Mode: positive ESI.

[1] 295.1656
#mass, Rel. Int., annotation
81.0338, 24, 
86.0966, 147, C5H12N+
90.9768, 38, 
91.0543, 25, 
119.0494, 40, C8H7O+
121.0651, 34, 
132.1023, 32, 
136.0761, 1000, C8H10NO+
137.0794, 77, 
153.0662, 37, 
166.0866, 21, 
197.1291, 30, 
219.1497, 25, 
237.1599, 37, 
249.1599, 42, C14H21N2O2+ loss of CH2O2
278.1391, 27, 
295.1651, 132, C15H23N2O4+ precursor
Assignment: H-Tyr-Leu-OH, CC(C)CC(NC(=O)C(N)Cc1ccc(O)cc1)C(=O)O or a close isomer (C15H22N2O4, [M+H]+). RT 1.4 min.
Ranked candidates for C15H22N2O4 [M+H]+: H-Tyr-Leu-OH, CC(C)CC(NC(=O)C(N)Cc1ccc(O)cc1)C(=O)O (0.32); H-Tyr-Ile-OH, CCC(C)C(NC(=O)C(N)Cc1ccc(O)cc1)C(=O)O (0.09); none of these (0.59)

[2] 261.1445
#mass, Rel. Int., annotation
70.0654, 130, 
72.0811, 75, 
81.0337, 50, 
84.0445, 353, C4H6NO+
86.0602, 89, C4H8NO+
86.0965, 1000, C5H12N+
87.0999, 35, 
98.0603, 28, 
102.0551, 36, C4H8NO2+
107.0494, 40, 
109.0285, 35, 
113.0600, 72, 
116.0531, 34, 
120.0812, 70, 
130.0502, 119, C5H8NO3+
132.1022, 552, C6H14NO2+
133.0319, 28, 
133.1057, 29, 
136.0762, 128, 
144.0658, 36, 
150.0591, 49, 
158.0813, 93, 
164.9300, 35, 
167.0816, 38, 
169.0859, 35, C9H13O3+ loss of C2H8N2O2
179.0706, 28, 
197.1292, 26, 
198.1131, 126, C10H16NO3+ loss of CH5NO2
216.0323, 36, 
218.1023, 35, 
237.9084, 29, 
243.1126, 28, 
244.0970, 86, 
244.1178, 142, C11H18NO5+ loss of NH3
245.0924, 44, 
261.1448, 127, C11H21N2O5+ precursor
Assignment: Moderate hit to gamma-Glutamylleucine, CC(C)CC(NC(=O)CCC(N)C(=O)O)C(=O)O; C11H20N2O5 as [M+H]+. The formula is firmer than the structure. RT 1.1 min.

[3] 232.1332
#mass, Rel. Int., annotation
55.0548, 63, C4H7+
56.0500, 31, 
71.0822, 25, 
72.0811, 926, C4H10N+
73.0844, 88, 
74.0603, 516, C3H8NO+
81.0336, 118, C5H5O+
84.0808, 26, 
86.0965, 222, C5H12N+
100.0757, 31, 
101.0708, 30, 
109.1011, 27, 
122.0686, 28, 
132.1023, 188, C6H14NO2+
134.0966, 85, C9H12N+ loss of C5H6O2
135.0807, 35, 
136.0761, 121, C8H10NO+ loss of C6H8O
147.8492, 25, 
151.0758, 29, 
151.0993, 46, 
164.9301, 59, 
169.0864, 38, 
175.8363, 24, 
186.0917, 51, C12H12NO+ loss of C2H6O
186.1496, 31, 
187.1446, 76, 
208.9555, 76, 
232.1333, 1000, C14H18NO2+ precursor
Assignment: Ion formula C14H18NO2+; adduct and structure open. RT 1.3 min.

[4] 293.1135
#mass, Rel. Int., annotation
55.0548, 52, C4H7+
70.0655, 187, C4H8N+
72.0812, 43, C4H10N+
81.0336, 78, C5H5O+
83.0494, 77, C5H7O+
84.0444, 49, C4H6NO+
84.0809, 70, C5H10N+
86.0966, 194, C5H12N+
90.9768, 36, 
91.8879, 44, 
96.0445, 164, C5H6NO+
101.0599, 56, C5H9O2+
114.0553, 211, C5H8NO2+
116.0709, 113, C5H10NO2+
120.0811, 87, C8H10N+
127.0394, 70, C6H7O3+
139.0394, 48, C7H7O3+
139.0871, 80, C7H11N2O+
142.0502, 43, C6H8NO3+
150.0914, 103, C9H12NO+
162.0553, 30, 
165.0661, 66, C8H9N2O2+
165.1020, 41, C9H13N2O+
166.0865, 72, C9H12NO2+
167.0817, 1000, C8H11N2O2+
168.0852, 90, 
177.1027, 52, C10H13N2O+
195.1137, 36, 
206.0812, 63, C11H12NO3+ loss of C3H5NO2
218.9141, 30, 
231.1132, 35, 
247.1077, 33, 
248.0919, 376, C13H14NO4+ loss of CH3NO
249.0955, 38, 
265.1186, 43, C13H17N2O4+ loss of CO
293.1131, 183, C14H17N2O5+ precursor
Assignment: Likely formula C14H16N2O5 ([M+H]+, ion C14H17N2O5+). RT 1.2 min.

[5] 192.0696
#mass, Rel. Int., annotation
55.9528, 21, 
56.0500, 356, C3H6N+
61.0111, 208, C2H5S+
73.8981, 24, 
74.0602, 24, 
81.0338, 20, 
82.9335, 21, 
84.1124, 29, 
87.0441, 69, 
98.0602, 602, C5H8NO+ loss of C2H6O2S
102.0550, 85, C4H8NO2+ loss of C3H6OS
104.0530, 899, C4H10NS+ loss of C3H4O3
105.0563, 49, 
114.0916, 443, C6H12NO+ loss of CH2O2S
115.0950, 28, 
119.0493, 24, 
119.0859, 22, 
120.0810, 36, 
128.0196, 81, 
133.0322, 332, C5H9O2S+ loss of C2H5NO
133.0650, 31, 
141.9706, 61, 
142.9785, 60, 
144.0658, 1000, C6H10NO3+ loss of CH4S
145.0693, 71, 
146.0642, 140, C6H12NOS+ loss of CH2O2
147.0680, 29, 
150.0586, 513, C5H12NO2S+ loss of C2H2O
157.0681, 29, 
170.9146, 24, 
170.9735, 125, 
174.0661, 37, 
188.9251, 39, 
192.0657, 131, 
Assignment: [M+H]+ of N-acetyl-dl-methionine (C7H13NO3S); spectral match. CSCCC(N=C(C)O)C(=O)O Could also be CCCC(=O)NC(CS)C(=O)O. RT 1.1 min.

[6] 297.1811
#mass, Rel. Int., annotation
55.0547, 34, C4H7+
60.0808, 15, C3H10N+
70.0654, 42, C4H8N+
71.0494, 18, C4H7O+
72.0810, 100, C4H10N+
84.0445, 36, C4H6NO+
84.0810, 20, C5H10N+
86.0965, 43, C5H12N+
87.0441, 32, C4H7O2+
91.8894, 23, 
97.0761, 54, C5H9N2+
101.0598, 61, C5H9O2+
113.1073, 24, C6H13N2+
127.0872, 17, C6H11N2O+
130.0869, 21, C6H12NO2+
136.0627, 26, C7H8N2O+•
140.0704, 19, C7H10NO2+
141.1026, 76, C7H13N2O+
153.0660, 214, C7H9N2O2+
155.0814, 30, C7H11N2O2+
164.1073, 19, C10H14NO+
165.0546, 28, C9H9O3+
166.0612, 22, 
186.1236, 22, 
197.1295, 93, C10H17N2O2+
232.9236, 34, 
252.1234, 27, C13H18NO4+ loss of C2H7N
252.1340, 154, 
297.1810, 1000, C15H25N2O4+ precursor
Assignment: Ion formula C15H25N2O4+; adduct and structure open. RT 1.4 min.

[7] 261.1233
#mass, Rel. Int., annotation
56.0500, 137, C3H6N+
61.0112, 58, 
64.9778, 65, 
68.9543, 48, 
70.0655, 631, C4H8N+
72.0811, 58, C4H10N+
78.0780, 52, 
81.0337, 63, C5H5O+
84.0444, 58, C4H6NO+
86.0965, 101, C5H12N+
98.0603, 84, C5H8NO+
103.0733, 57, 
104.0529, 372, 
107.0491, 147, C7H7O+
120.0810, 204, C8H10N+
121.0649, 86, C8H9O+
136.0761, 526, C8H10NO+
149.0241, 90, C8H5O3+
151.9570, 66, 
155.0815, 97, C7H11N2O2+
164.9300, 74, 
181.9155, 58, 
185.1467, 67, 
198.1126, 94, 
227.0906, 73, 
244.0974, 92, C14H14NO3+ loss of NH3
261.1230, 1000, C14H17N2O3+ precursor
Assignment: cyclo(tyrosyl-prolyl), O=C1NC(Cc2ccc(O)cc2)C(=O)N2CCCC12 or a close isomer (C14H16N2O3, [M+H]+). RT 1.4 min.
Ranked candidates for C14H16N2O3 [M+H]+: cyclo(tyrosyl-prolyl), O=C1NC(Cc2ccc(O)cc2)C(=O)N2CCCC12 (0.93); none of these (0.07)

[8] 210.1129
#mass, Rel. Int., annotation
59.0496, 17, 
69.0702, 67, C5H9+
70.0654, 92, C4H8N+
73.0651, 38, C4H9O+
84.0811, 15, 
85.0287, 18, 
86.0601, 15, 
86.0965, 79, C5H12N+
87.0441, 20, 
89.0597, 39, 
96.0444, 659, C5H6NO+
97.0477, 36, 
98.0602, 35, C5H8NO+
101.0942, 15, 
105.0336, 25, 
109.0759, 21, 
120.0808, 15, 
121.0651, 16, 
123.0808, 19, 
136.0759, 24, 
137.0601, 20, 
149.0599, 35, C9H9O2+ loss of C2H7NO
151.0392, 22, 
159.1458, 15, 
163.0762, 15, 
164.0708, 35, C9H10NO2+ loss of C2H6O
165.1025, 30, 
166.0865, 26, 
169.0615, 18, 
183.1131, 19, 
192.1023, 42, C11H14NO2+ loss of H2O
193.9309, 30, 
194.0819, 20, 
197.0564, 17, 
205.9280, 16, 
210.1128, 1000, C11H16NO3+ precursor
Assignment: Ion formula C11H16NO3+; adduct and structure open. RT 1.3 min.

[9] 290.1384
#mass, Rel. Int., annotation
62.9824, 34, 
70.0655, 271, C4H8N+
72.0811, 73, C4H10N+
81.0337, 296, C5H5O+
81.0376, 42, 
84.9599, 55, 
86.0600, 59, C4H8NO+
126.0552, 40, C6H8NO2+
139.8699, 50, 
152.0708, 48, C8H10NO2+
159.2030, 44, 
169.0858, 75, C9H13O3+
171.1793, 42, 
215.0708, 58, C13H11O3+ loss of C3H9NO
220.9064, 60, 
244.0692, 57, 
244.1339, 74, C15H18NO2+ loss of CH2O2
248.9002, 96, 
260.7901, 43, 
272.1279, 104, C16H18NO3+ loss of H2O
274.1078, 92, C15H16NO4+ loss of CH4
274.1297, 53, 
290.1385, 1000, C16H20NO4+ precursor
Assignment: Likely formula C16H19NO4 ([M+H]+, ion C16H20NO4+). RT 1.4 min.

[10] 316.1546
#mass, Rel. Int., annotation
50.9615, 12, 
55.0548, 83, C4H7+
61.9061, 12, 
70.0656, 38, C4H8N+
72.0811, 24, C4H10N+
78.0577, 11, 
83.0495, 14, C5H7O+
86.0966, 55, C5H12N+
91.9621, 13, 
101.0600, 92, C5H9O2+
116.0711, 17, C5H10NO2+
157.0974, 24, 
159.0655, 24, C7H11O4+
172.1331, 21, 
176.0920, 29, C7H14NO4+
185.0836, 38, C12H11NO+•
185.0922, 22, 
185.7819, 14, 
186.0074, 14, 
194.7722, 13, 
199.1812, 17, 
216.1020, 184, C13H14NO2+
216.1235, 89, C10H18NO4+
217.1056, 40, 
229.1549, 21, 
285.1359, 78, C17H19NO3+•
316.1545, 1000, C18H22NO4+ precursor
Assignment: Ion formula C18H22NO4+; adduct and structure open. RT 1.4 min.

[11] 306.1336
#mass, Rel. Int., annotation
55.0548, 203, C4H7+
70.0655, 198, C4H8N+
81.0337, 109, C5H5O+
86.0966, 120, C5H12N+
90.9768, 97, 
101.0598, 245, C5H9O2+
110.0602, 68, C6H8NO+
128.0337, 57, C5H6NO3+
160.0763, 64, C10H10NO+
169.1541, 51, 
181.0976, 127, 
188.0709, 185, C11H10NO2+
206.0815, 219, C11H12NO3+
236.8542, 56, 
256.2074, 63, 
264.8727, 92, 
267.7180, 57, 
288.1235, 72, C16H18NO4+ loss of H2O
306.1332, 1000, C16H20NO5+ precursor
Assignment: Best ion formula, uncertain: C16H20NO5+. RT 1.5 min.

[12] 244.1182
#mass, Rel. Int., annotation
55.0518, 126, 
57.9453, 137, 
70.0655, 812, C4H8N+
72.0811, 351, C4H10N+
84.0446, 177, C4H6NO+
84.0809, 179, C5H10N+
86.0966, 583, C5H12N+
96.0449, 159, C5H6NO+
98.0602, 287, C5H8NO+
109.0651, 362, C7H9O+
112.0757, 306, C6H10NO+
116.0710, 290, C5H10NO2+
120.0812, 828, C8H10N+
135.0806, 282, C9H11O+
138.0913, 198, C8H12NO+
142.0863, 216, C7H12NO2+
144.1024, 194, C7H14NO2+
180.0657, 197, C9H10NO3+ loss of C2H8O2
180.1022, 647, C10H14NO2+ loss of CH2O2 + H2O
181.0974, 321, 
184.0971, 200, C9H14NO3+ loss of C2H4O2
198.1128, 504, C10H16NO3+ loss of CH2O2
199.1084, 395, 
226.1076, 446, C11H16NO4+ loss of H2O
244.1183, 1000, C11H18NO5+ precursor
Assignment: Likely formula C11H17NO5 ([M+H]+, ion C11H18NO5+). RT 1.3 min.
Ranked candidates for C11H17NO5 [M+H]+: CC(C)C(NC(=O)CC=CCC(=O)O)C(=O)O (in silico) (0.12); O=C(O)CCCCC(=O)N1CCCC1C(=O)O (in silico) (0.03); none of these (0.85)

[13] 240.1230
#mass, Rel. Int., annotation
55.0548, 121, C4H7+
69.0703, 44, C5H9+
70.0656, 110, C4H8N+
84.0447, 77, C4H6NO+
86.0966, 51, C5H12N+
87.0442, 47, C4H7O2+
89.0600, 114, C4H9O2+
98.0602, 50, C5H8NO+
101.0599, 200, C5H9O2+
111.0444, 46, C6H7O2+
113.9639, 45, 
133.0865, 50, C6H13O3+
135.0558, 73, 
137.0240, 69, C7H5O3+
140.0710, 448, C7H10NO2+
141.0740, 54, 
148.0761, 59, C9H10NO+ loss of C3H8O3
176.1072, 63, C11H14NO+ loss of CH2O2 + H2O
178.0871, 45, C10H12NO2+ loss of C2H6O2
193.9311, 47, 
194.0819, 83, C10H12NO3+ loss of C2H6O
194.1181, 43, C11H16NO2+ loss of CH2O2
195.1135, 105, 
195.1231, 56, 
196.0976, 80, C10H14NO3+ loss of C2H4O
203.0823, 79, 
216.9512, 46, 
219.0813, 96, 
222.0771, 78, 
222.1127, 87, C12H16NO3+ loss of H2O
223.0611, 48, 
223.0716, 55, 
223.1084, 101, 
224.0916, 47, C11H14NO4+ loss of CH4
237.0917, 50, 
240.1231, 1000, C12H18NO4+ precursor
Assignment: Ion formula C12H18NO4+; adduct and structure open. RT 1.1 min.

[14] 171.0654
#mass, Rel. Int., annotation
55.0184, 60, C3H3O+
55.0548, 31, 
69.0339, 28, 
69.0702, 36, 
72.0447, 57, 
72.0811, 32, 
79.0544, 49, C6H7+ loss of C2H4O4
81.0700, 44, C6H9+ loss of C2H2O4
83.0493, 27, 
84.0446, 34, 
84.9599, 35, 
88.9526, 33, 
89.0710, 106, 
89.9398, 49, 
97.0649, 146, C6H9O+ loss of C2H2O3
100.1121, 83, 
107.9506, 39, 
111.0442, 76, C6H7O2+ loss of C2H4O2
111.0807, 52, 
125.0600, 1000, C7H9O2+ loss of CH2O2
125.0964, 49, 
125.9611, 39, 
126.0553, 39, 
126.0633, 65, 
126.0917, 69, 
130.9669, 154, 
131.9304, 27, 
142.1469, 48, 
143.0707, 32, 
148.9772, 223, 
149.9408, 27, 
149.9615, 33, 
153.0549, 35, 
153.0912, 64, 
154.0863, 93, 
155.0703, 29, 
Assignment: Likely formula C8H10O4 ([M+H]+, ion C8H11O4+). RT 1.1 min.

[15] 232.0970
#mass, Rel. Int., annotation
56.0500, 7, C3H6N+
64.9679, 5, 
72.0811, 24, 
73.0885, 6, 
74.0603, 67, C3H8NO+
84.0445, 7, 
84.9598, 11, 
86.0965, 21, 
97.0650, 6, 
102.0551, 173, C4H8NO2+
114.1282, 7, 
128.1435, 10, 
130.0501, 9, C5H8NO3+
131.0494, 7, C9H7O+
132.1024, 20, 
144.0808, 11, C10H10N+ loss of C3H4O3
145.9612, 6, 
146.0605, 41, C9H8NO+ loss of C4H6O2
151.0754, 7, 
153.0721, 6, 
164.0704, 6, 
164.9303, 23, 
169.0860, 17, 
186.0919, 13, C12H12NO+ loss of CH2O2
187.1238, 8, 
187.1447, 14, 
188.0711, 151, C11H10NO2+ loss of C2H4O
188.1069, 8, C12H14NO+ loss of CO2
197.0814, 8, 
208.9553, 12, 
210.9503, 13, 
215.0813, 7, 
232.0970, 1000, C13H14NO3+ precursor
Assignment: Ion formula C13H14NO3+; adduct and structure open. RT 1.5 min.

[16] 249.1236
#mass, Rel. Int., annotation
55.0547, 86, C4H7+
59.0755, 42, 
81.0336, 90, C5H5O+
84.9599, 58, 
86.0965, 49, C5H12N+
101.0598, 193, C5H9O2+
110.9247, 44, 
113.0712, 120, C5H9N2O+
123.9032, 44, 
131.0607, 112, C8H7N2+
134.0968, 69, C9H12N+
137.0601, 197, C8H9O2+
146.0815, 54, C6H12NO3+
150.0551, 83, C8H8NO2+ loss of C5H9NO
155.0706, 97, C8H11O3+ loss of C5H6N2
158.0963, 52, C11H12N+ loss of C2H5NO3
176.1075, 101, C11H14NO+ loss of C2H3NO2
185.0931, 88, C8H13N2O3+ loss of C5H4
203.0715, 45, C12H11O3+ loss of CH6N2
204.1022, 188, C12H14NO2+ loss of CH3NO
227.0159, 97, 
231.1128, 1000, C13H15N2O2+ loss of H2O
232.1166, 198, 
233.0838, 109, 
249.1234, 714, C13H17N2O3+ precursor
Assignment: Ion formula C13H17N2O3+; adduct and structure open. RT 1.2 min.

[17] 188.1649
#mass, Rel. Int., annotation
55.0547, 74, C4H7+
58.9213, 21, 
69.0703, 29, C5H9+
71.0494, 31, C4H7O+
71.0859, 28, C5H11+
72.0810, 70, C4H10N+
81.0338, 26, C5H5O+
81.0700, 33, C6H9+
86.0966, 45, C5H12N+
88.1121, 162, C5H14N+
94.0500, 25, 
100.0758, 225, C5H10NO+ loss of C5H12O
101.0599, 316, C5H9O2+ loss of C5H13N
111.0443, 33, 
111.0806, 71, C7H11O+ loss of C3H11NO
118.0863, 30, C5H12NO2+ loss of C5H10
120.0812, 135, 
121.9661, 32, 
125.0600, 86, 
125.0963, 68, C8H13O+ loss of C2H9NO
127.0757, 26, 
130.0503, 38, 
137.0600, 88, 
142.0325, 81, 
142.0865, 49, 
143.0706, 44, 
146.0602, 68, 
153.0913, 39, 
155.0705, 43, 
166.9879, 38, 
170.1544, 42, C10H20NO+ loss of H2O
172.0425, 37, 
173.0816, 48, 
188.1649, 1000, C10H22NO2+ precursor
Assignment: Likely formula C10H21NO2 ([M+H]+, ion C10H22NO2+). RT 1.4 min.

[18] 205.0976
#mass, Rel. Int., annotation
86.0965, 30, 
87.0999, 27, 
109.0650, 21, 
118.0654, 71, C8H8N+ loss of C3H5NO2
125.0601, 153, 
129.0550, 35, 
132.0813, 36, C9H10N+ loss of C2H3NO2
132.1022, 21, 
133.1056, 42, 
142.0866, 27, 
143.0705, 91, 
144.0810, 122, C10H10N+ loss of CH3NO2
146.0603, 694, C9H8NO+ loss of C2H5NO
147.0637, 56, 
159.0918, 79, C10H11N2+ loss of CH2O2
170.0603, 33, C11H8NO+ loss of H2O + NH3
171.0654, 64, 
188.0710, 1000, C11H10NO2+ loss of NH3
189.0744, 153, 
205.0976, 43, C11H13N2O2+ precursor
Assignment: Level 3: C11H12N2O2 | [M+H]+ | Tryptophan or isomer | NC(Cc1c[nH]c2ccccc12)C(=O)O Ambiguous: O=C(O)CNCc1c[nH]c2ccccc12 fits too. RT 1.1 min.
